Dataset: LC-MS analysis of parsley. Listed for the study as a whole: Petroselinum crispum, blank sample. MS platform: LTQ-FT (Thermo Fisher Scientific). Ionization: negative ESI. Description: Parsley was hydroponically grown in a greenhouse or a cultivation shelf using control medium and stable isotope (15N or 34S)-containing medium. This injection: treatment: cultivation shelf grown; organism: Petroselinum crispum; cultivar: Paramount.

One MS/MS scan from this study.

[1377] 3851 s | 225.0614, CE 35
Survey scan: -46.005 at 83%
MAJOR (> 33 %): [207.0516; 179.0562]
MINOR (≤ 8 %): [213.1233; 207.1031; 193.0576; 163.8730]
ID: The ion is C7H13O8-. Estimated probability 0.99.
Fragment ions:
m/z 207.0516 C7H11O7- loss of H2O
m/z 179.0562 C6H11O6- loss of CH2O2
